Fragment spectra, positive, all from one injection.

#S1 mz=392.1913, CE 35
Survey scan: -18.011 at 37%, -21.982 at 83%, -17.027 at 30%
70.0650  8% <C4H8N+>,
72.0807  2% <C4H10N+>,
86.0599  2% <C4H8NO+>,
120.0807  2% <C8H10N+>,
129.1021  2%,
188.1033  2%,
222.1214  2%,
248.1000  1%,
264.1321  1%,
265.1269  2% <C11H21O7+>,
277.1270  1% <C12H21O7+>,
293.1224  2% <C12H21O8+ loss of C5H9NO>,
321.1188  2%,
333.1524  2% <C15H25O8+ loss of C2H5NO>,
347.1698  2% <C16H27O8+ loss of CH3NO>,
347.2020  1%,
374.1810  4% <C17H28NO8+ loss of H2O>,
392.1913  100% <C17H30NO9+ precursor>
Annotation: Formula only (level 4): ion C17H30NO9+; adduct uncertain. It comes off at 1.7 min.

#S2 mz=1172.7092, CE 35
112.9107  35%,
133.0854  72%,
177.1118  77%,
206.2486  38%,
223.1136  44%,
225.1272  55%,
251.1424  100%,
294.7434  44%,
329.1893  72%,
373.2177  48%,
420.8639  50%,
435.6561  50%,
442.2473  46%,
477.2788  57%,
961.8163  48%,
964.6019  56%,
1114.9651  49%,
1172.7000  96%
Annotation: Unassigned. It comes off at 2.0 min.

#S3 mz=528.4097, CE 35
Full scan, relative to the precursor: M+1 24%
71.0853  26% <C5H11+>,
83.0854  8% <C6H11+>,
85.1010  27% <C6H13+>,
87.0438  7% <C4H7O2+>,
89.0595  100% <C4H9O2+>,
90.0629  4%,
117.0908  7% <C6H13O2+>,
133.0857  67%,
177.1119  26%,
200.2371  21% <C13H30N+>,
221.1383  10% <C10H21O5+>,
229.2154  4% <C14H29O2+>,
273.2421  8% <C16H33O3+>,
283.1747  6% <C12H27O7+>,
327.1999  4% <C14H31O8+>,
371.2282  16% <C16H35O9+>,
511.3837  33% <C26H55O9+ loss of NH3>,
528.4103  10% <C26H58NO9+ precursor>
Annotation: The ion is C26H58NO9+. Class: Organooxygen compounds. It comes off at 2.0 min.

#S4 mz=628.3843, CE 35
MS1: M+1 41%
87.0438  11% <C4H7O2+>,
89.0595  75%,
105.0697  100% <C8H9+>,
121.0647  26% <C8H9O+>,
133.0857  53%,
147.0804  18% <C10H11O+>,
165.0907  10% <C10H13O2+>,
177.1119  23%,
225.1273  28% <C16H17O+>,
227.2003  13% <C14H27O2+>,
241.2159  10% <C15H29O2+>,
269.1535  9% <C18H21O2+>,
373.2173  11%,
403.2332  21% <C20H35O8+>,
415.2536  14%,
503.3353  11% <C30H47O6+>,
507.2955  46% <C28H43O8+>,
611.3570  14% <C36H51O8+ loss of NH3>
Annotation: Ion formula probably C36H54NO8+. It comes off at 2.0 min.

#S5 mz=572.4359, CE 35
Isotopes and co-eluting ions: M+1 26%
73.0284  6%,
73.0647  7% <C4H9O+>,
83.0854  7% <C6H11+>,
85.1010  26% <C6H13+>,
87.0438  11% <C4H7O2+>,
89.0595  100% <C4H9O2+>,
117.0909  9% <C6H13O2+>,
133.0857  65%,
177.1120  26%,
200.2369  7%,
221.1387  9% <C10H21O5+>,
229.2162  6% <C14H29O2+>,
273.2416  8% <C16H33O3+>,
371.2305  5%,
394.1817  5%,
415.2547  6% <C18H39O10+>,
555.4108  25% <C28H59O10+ loss of NH3>,
572.4388  15% <C28H62NO10+ precursor>
Annotation: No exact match. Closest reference: Polidocanol, CCCCCCCCCCCCOCCOCCOCCOCCOCCOCCOCCOCCOCCO ([M+NH4]+ 600.4681), shifted by -28.0313 (-C2H4). Ion C28H62NO10+, neutral C28H58O10. Treat the relationship as a lead only. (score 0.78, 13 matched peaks). It comes off at 2.0 min.

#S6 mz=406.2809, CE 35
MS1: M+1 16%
67.0541  7% <C5H7+>,
129.0181  100% <C5H5O4+>,
141.0719  9%,
154.9040  9%,
185.0806  62% <C9H13O4+>,
225.0434  7%,
259.1541  37% <C13H23O5+>
Annotation: Likely formula C20H36O7 ([M+NH4]+, ion C20H40NO7+). Class: Carboxylic acids and derivatives. It comes off at 2.1 min.
Candidates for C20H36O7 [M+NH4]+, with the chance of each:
  CCCCCCOC(=O)C(O)(CC(=O)OCCCC)CC(=O)OCCCC: 28%
  CCCCCCOC(=O)CC(O)(CC(=O)OCCCC)C(=O)OCCCC (in silico): 15%
  tributyl 2-ethoxypropane-1,2,3-tricarboxylate, CCCCOC(=O)CC(CC(=O)OCCCC)(OCC)C(=O)OCCCC: 4%
  none of these: 53%

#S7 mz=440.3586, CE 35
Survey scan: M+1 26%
71.0854  33% <C5H11+>,
80.1029  3%,
83.0854  11% <C6H11+>,
85.1011  37% <C6H13+>,
87.0441  4%,
89.0595  100% <C4H9O2+>,
99.1166  3%,
117.0910  4%,
133.0858  74%,
141.1637  5% <C10H21+>,
177.1120  23%,
195.1218  4%,
221.1372  3%,
229.2159  10% <C14H29O2+>,
239.1487  8% <C10H23O6+>,
273.2413  5%,
283.1752  53% <C12H27O7+>,
423.3322  69% <C22H47O7+ loss of NH3>
Annotation: Likely formula C22H46O7 ([M+NH4]+, ion C22H50NO7+). Class: Organooxygen compounds. It comes off at 2.1 min.
Candidates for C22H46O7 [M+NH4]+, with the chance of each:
  CCCCCCCCCCOCCOCCOCCOCCOCCOCCO: 45%
  CC(C)CCCCCCCOCCOCCOCCOCCOCCOCCO: 6%
  none of these: 49%

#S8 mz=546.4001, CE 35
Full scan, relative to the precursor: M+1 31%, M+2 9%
85.1009  19% <C6H13+>,
89.0595  85%,
104.1068  11%,
121.0645  46% <C8H9O+>,
133.0856  76%,
147.0801  11% <C10H11O+>,
149.0960  9% <C10H13O+>,
165.0907  27% <C10H13O2+>,
177.1118  28%,
184.0729  26% <C9H12O4+•>,
209.1168  13% <C12H17O3+>,
247.2054  44% <C17H27O+>,
291.2316  69% <C19H31O2+>,
315.1794  8% <C16H27O6+>,
335.2577  20%,
403.2331  61% <C20H35O8+>,
529.3735  100% <C29H53O8+ loss of NH3>,
546.3998  21% <C29H56NO8+ precursor>
Annotation: The ion is C29H56NO8+. Class: Benzene and substituted derivatives. It comes off at 2.3 min.

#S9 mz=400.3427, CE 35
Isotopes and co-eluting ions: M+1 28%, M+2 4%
85.0282  100% <C4H5O2+>,
144.1016  4%,
297.2977  2%,
341.2687  11% <C20H37O4+ loss of C3H9N>,
400.3423  96% <C23H46NO4+ precursor>
Annotation: CAR 16:0, C23H45NO4, [M+H]+; acylcarnitine by its class-specific fragments. It comes off at 2.4 min.

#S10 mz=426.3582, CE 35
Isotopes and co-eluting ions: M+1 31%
69.0697  2%,
85.0282  78% <C4H5O2+>,
95.0852  2%,
144.1015  3% <C7H14NO2+>,
367.2845  5% <C22H39O4+ loss of C3H9N>,
426.3581  100% <C25H48NO4+ precursor>
Annotation: The ion is C25H48NO4+. Class: Fatty Acyls. It comes off at 2.4 min.

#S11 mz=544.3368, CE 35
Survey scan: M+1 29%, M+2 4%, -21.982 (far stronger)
86.0963  13% <C5H12N+>,
104.1068  67% <C5H14NO+>,
109.1010  2% <C8H13+>,
146.9816  18% <C2H5NaO4P+>,
339.2894  12% <C21H39O3+>,
441.2370  2% <C21H39NaO6P+>,
485.2637  100% <C23H43NaO7P+ loss of C3H9N>,
544.3366  60% <C26H52NNaO7P+ precursor>
Annotation: LPC 18:1, C26H52NO7P, [M+Na]+ (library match). It comes off at 2.4 min.

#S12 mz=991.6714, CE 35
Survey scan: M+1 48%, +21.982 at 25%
104.1068  30% <C5H14NO+>,
124.9997  6% <C2H6O4P+>,
184.0732  75% <C5H15NO4P+>,
313.2733  3%,
478.3291  12%,
496.3395  100%,
510.3548  2%,
599.4382  3%,
991.6691  21% <C48H101N2O14P2+ precursor>
Annotation: The ion is C48H101N2O14P2+. Class: Glycerophospholipids. It comes off at 2.4 min.

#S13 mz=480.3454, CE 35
69.0698  5% <C5H9+>,
71.0729  1%,
71.0854  5% <C5H11+>,
83.0854  3% <C6H11+>,
85.1011  3% <C6H13+>,
86.0963  23% <C5H12N+>,
89.0596  1%,
104.1069  44% <C5H14NO+>,
124.9997  22% <C2H6O4P+>,
125.1323  2% <C9H17+>,
149.0233  14% <C8H5O3+>,
167.0339  2%,
181.0259  10% <C5H10O5P+>,
184.0732  29% <C5H15NO4P+>,
240.0995  9% <C8H19NO5P+>,
293.1750  4%,
339.2897  14% <C21H39O3+>,
480.3450  100% <C24H51NO6P+ precursor>
Annotation: Likely formula C24H50NO6P ([M+H]+, ion C24H51NO6P+). Class: Glycerophospholipids. It comes off at 2.5 min.

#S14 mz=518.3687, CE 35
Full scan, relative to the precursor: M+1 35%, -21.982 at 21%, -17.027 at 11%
81.0698  3%,
83.0854  3%,
95.0854  5% <C7H11+>,
97.1011  3%,
109.1012  3%,
117.0546  3%,
121.1012  3%,
135.1167  3%,
159.0652  100% <C7H11O4+>,
247.2420  2%,
265.2526  7% <C18H33O+>,
381.3007  78% <C23H41O4+>,
441.3210  3%,
518.3732  3% <C27H52NO8+ precursor>
Annotation: Likely formula C27H48O8 ([M+NH4]+, ion C27H52NO8+). It comes off at 2.6 min.
Candidates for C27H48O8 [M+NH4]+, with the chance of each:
  2,3-diacetyloxypropyl 12-acetyloxyoctadecanoate, CCCCCCC(CCCCCCCCCCC(=O)OCC(COC(C)=O)OC(C)=O)OC(C)=O: 45%
  1,3-diacetyloxypropan-2-yl 12-acetyloxyoctadecanoate, CCCCCCC(CCCCCCCCCCC(=O)OC(COC(C)=O)COC(C)=O)OC(C)=O: 7%
  CCCCCCCC(CCCCCCCCCC(=O)OCC(COC(C)=O)OC(C)=O)OC(C)=O: 6%
  2,3-diacetyloxypropyl 9-acetyloxyoctadecanoate, CCCCCCCCCC(CCCCCCCC(=O)OCC(COC(C)=O)OC(C)=O)OC(C)=O: 4%
  1,3-diacetyloxypropan-2-yl 10-acetyloxyoctadecanoate, CCCCCCCCC(CCCCCCCCC(=O)OC(COC(C)=O)COC(C)=O)OC(C)=O: 3%
  none of these: 35%

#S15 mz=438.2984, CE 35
69.0697  5% <C5H9+>,
71.0853  25% <C5H11+>,
84.0807  6% <C5H10N+>,
85.1010  12% <C6H13+>,
89.0595  100%,
133.0857  52%,
151.0963  4%,
155.0105  8% <C3H8O5P+>,
177.1120  14%,
195.1225  6%,
227.2001  5% <C14H27O2+>,
239.1487  70%,
266.2841  73% <C18H36N+>,
284.2946  31% <C18H38NO+>,
364.2623  3%,
420.2884  14%,
421.3531  38%,
438.2979  25% <C21H45NO6P+ precursor>
Annotation: Ion formula probably C21H45NO6P+. It comes off at 2.7 min.

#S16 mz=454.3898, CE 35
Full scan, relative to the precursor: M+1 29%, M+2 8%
85.0281  85% <C4H5O2+>,
144.1015  3%,
395.3155  2%,
454.3892  100% <C27H52NO4+ precursor>
Annotation: Fragments are those of a acylcarnitine. Mass fits CAR 20:1, C27H51NO4, as [M+H]+. It comes off at 2.7 min.

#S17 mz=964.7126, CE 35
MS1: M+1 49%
97.1007  6% <C7H13+>,
99.0483  5%,
100.9792  6%,
107.0800  6%,
108.1202  5%,
117.0908  24% <C6H13O2+>,
133.0856  100%,
134.0890  13%,
177.1118  50%,
211.9285  8%,
313.3089  19% <C20H41O2+>,
357.3376  25% <C25H43N+•>,
467.8303  10%,
948.6885  43%
Annotation: The ion is C48H102NO17+. It comes off at 2.8 min.

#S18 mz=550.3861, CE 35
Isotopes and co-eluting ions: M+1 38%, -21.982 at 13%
85.1011  2%,
86.0963  19% <C5H12N+>,
89.0596  17%,
104.1069  61% <C5H14NO+>,
124.9997  9% <C2H6O4P+>,
133.0858  12%,
177.1120  5%,
184.0732  100% <C5H15NO4P+>,
532.3763  14% <C28H55NO6P+ loss of H2O>,
550.3867  62% <C28H57NO7P+ precursor>
Annotation: [M+H]+ of LPC 20:1, C28H56NO7P (rule-based lipid annotation). It comes off at 2.8 min.

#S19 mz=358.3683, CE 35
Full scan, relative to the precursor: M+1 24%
64.0704  1%,
70.0649  6%,
71.0854  1% <C5H11+>,
88.0754  7%,
102.0910  3%,
106.0860  3%,
205.8275  1%,
340.3572  6% <C22H46NO+ loss of H2O>,
358.3681  100% <C22H48NO2+ precursor>
Annotation: The ion is C22H48NO2+. It comes off at 2.8 min.

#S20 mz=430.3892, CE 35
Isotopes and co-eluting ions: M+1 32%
311.2942  100% <C20H39O2+>,
430.3892  34% <C25H52NO4+ precursor>
Annotation: The ion is C25H52NO4+. Class: Fatty Acyls. It comes off at 2.8 min.
Candidates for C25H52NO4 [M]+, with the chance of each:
  bis(2-hydroxyethyl)-methyl-(2-octadecanoyloxyethyl)azanium, CCCCCCCCCCCCCCCCCC(=O)OCC[N+](C)(CCO)CCO: 36%
  none of these: 64%

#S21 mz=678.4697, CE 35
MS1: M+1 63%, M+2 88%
86.0963  11% <C5H12N+>,
124.9997  5% <C2H6O4P+>,
184.0732  100% <C5H15NO4P+>,
195.0275  2%,
227.2008  7% <C14H27O2+>,
237.1896  2%,
268.2062  2%,
678.4671  35% <C35H69NO9P+ precursor>
Annotation: The ion is C35H69NO9P+. Class: Glycerophospholipids. It comes off at 2.9 min.

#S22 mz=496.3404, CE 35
71.0853  20% <C5H11+>,
85.1009  19% <C6H13+>,
86.0963  13% <C5H12N+>,
87.0438  11% <C4H7O2+>,
89.0595  100%,
103.0387  32% <C4H7O3+>,
104.1067  54% <C5H14NO+>,
124.9996  8% <C2H6O4P+>,
133.0857  72%,
149.0229  9% <C8H5O3+>,
177.1121  21%,
184.0731  100% <C5H15NO4P+>,
241.2159  28% <C15H29O2+>,
283.1748  84%,
297.1548  13%,
478.3291  11% <C24H49NO6P+ loss of H2O>,
479.3948  24%,
496.3379  80% <C24H51NO7P+ precursor>
Annotation: The ion is C24H51NO7P+. Class: Glycerophospholipids. It comes off at 3.0 min.

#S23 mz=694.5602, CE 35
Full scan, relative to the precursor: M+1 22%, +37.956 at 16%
81.0698  7% <C6H9+>,
87.0440  4%,
89.0595  7%,
93.0695  6% <C7H9+>,
95.0853  10% <C7H11+>,
105.0696  4%,
107.0853  6% <C8H11+>,
124.9998  4%,
149.1323  5% <C11H17+>,
161.1325  5% <C12H17+>,
163.1488  4%,
179.1424  6% <C12H19O+>,
277.2159  19% <C18H29O2+>,
337.2732  11% <C21H37O3+>,
351.2525  16% <C21H35O4+>,
353.2679  5% <C21H37O4+>,
613.4820  100% <C39H65O5+ loss of C2H11NO2>,
631.4908  8% <C39H67O6+ loss of C2H9NO>
Annotation: Ion formula probably C41H76NO7+. It comes off at 3.0 min.

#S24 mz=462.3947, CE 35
69.0699  10% <C5H9+>,
71.0854  14% <C5H11+>,
81.0698  10% <C6H9+>,
89.0596  15%,
95.0853  16% <C7H11+>,
104.9196  9%,
109.1009  8% <C8H13+>,
123.1170  8% <C9H15+>,
133.1011  12%,
159.1164  16% <C12H15+>,
241.1941  9% <C18H25+>,
284.0751  8%,
367.3367  76% <C27H43+ loss of C2H9NO3>,
385.3468  36% <C27H45O+ loss of C2H7NO2>,
444.3841  100% <C29H50NO2+ loss of H2O>
Annotation: Likely formula C29H51NO3 ([M+H]+, ion C29H52NO3+). Class: Steroids and steroid derivatives. It comes off at 3.1 min.
Candidates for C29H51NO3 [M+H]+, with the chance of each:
  CC(=O)NC1CC2C3CCC(C(C)CCCC(C)C)C3(C)CCC2C2(C)CCC(O)CC12O: 49%
  CC(=O)OC1CCC2(C)C3CCC4(C)C(C(C)CCCC(C)C)CCC4C3CC(O)C2(N)C1: 5%
  CC(=O)OC1CCC2(C)C(C1)C(O)C(N)C1C3CCC(C(C)CCCC(C)C)C3(C)CCC12: 3%
  none of these: 43%

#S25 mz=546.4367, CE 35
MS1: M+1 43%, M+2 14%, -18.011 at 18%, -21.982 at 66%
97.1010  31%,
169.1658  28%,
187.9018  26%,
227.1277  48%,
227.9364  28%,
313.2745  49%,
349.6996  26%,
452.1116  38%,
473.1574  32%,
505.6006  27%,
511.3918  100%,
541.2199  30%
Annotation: Unassigned. It comes off at 3.1 min.

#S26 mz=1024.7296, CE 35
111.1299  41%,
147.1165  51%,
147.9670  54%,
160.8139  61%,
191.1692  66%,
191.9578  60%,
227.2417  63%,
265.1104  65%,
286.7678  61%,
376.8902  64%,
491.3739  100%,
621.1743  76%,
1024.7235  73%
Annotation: No annotation. It comes off at 3.1 min.

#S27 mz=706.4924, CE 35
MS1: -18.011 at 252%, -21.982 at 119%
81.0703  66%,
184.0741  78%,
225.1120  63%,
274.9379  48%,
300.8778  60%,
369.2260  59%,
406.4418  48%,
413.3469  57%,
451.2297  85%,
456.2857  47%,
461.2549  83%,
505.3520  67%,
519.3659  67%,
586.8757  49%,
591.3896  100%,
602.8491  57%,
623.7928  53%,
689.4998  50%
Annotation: No annotation. It comes off at 3.2 min.

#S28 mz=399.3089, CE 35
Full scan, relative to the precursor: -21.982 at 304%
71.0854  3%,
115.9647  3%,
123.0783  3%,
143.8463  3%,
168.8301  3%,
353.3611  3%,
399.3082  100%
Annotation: Unassigned. It comes off at 3.2 min.

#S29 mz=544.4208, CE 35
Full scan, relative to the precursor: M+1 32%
81.0698  6% <C6H9+>,
83.0854  9% <C6H11+>,
93.0698  3%,
95.0854  6% <C7H11+>,
97.1011  22% <C7H13+>,
107.0854  8% <C8H11+>,
109.1011  4% <C8H13+>,
121.1010  4%,
125.0960  30% <C8H13O+>,
135.0803  3%,
135.1167  5% <C10H15+>,
171.1014  6% <C9H15O3+>,
189.1120  31% <C9H17O4+>,
227.1277  82% <C12H19O4+>,
245.1382  50% <C12H21O5+>,
265.2524  4%,
339.2896  54% <C21H39O3+>,
509.3831  100% <C30H53O6+ loss of H2O + NH3>
Annotation: The ion is C30H58NO7+. Class: Glycerolipids. It comes off at 3.2 min.

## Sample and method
Species: Homo sapiens
Instrument: Obitrap ID-X Tribrid
Material: tibial bone
Time: 2-10 days (fresh, pre-placement)
Clinical group: deceased body donor
Method: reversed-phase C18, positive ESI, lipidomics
Decomposition stage: Fresh
Data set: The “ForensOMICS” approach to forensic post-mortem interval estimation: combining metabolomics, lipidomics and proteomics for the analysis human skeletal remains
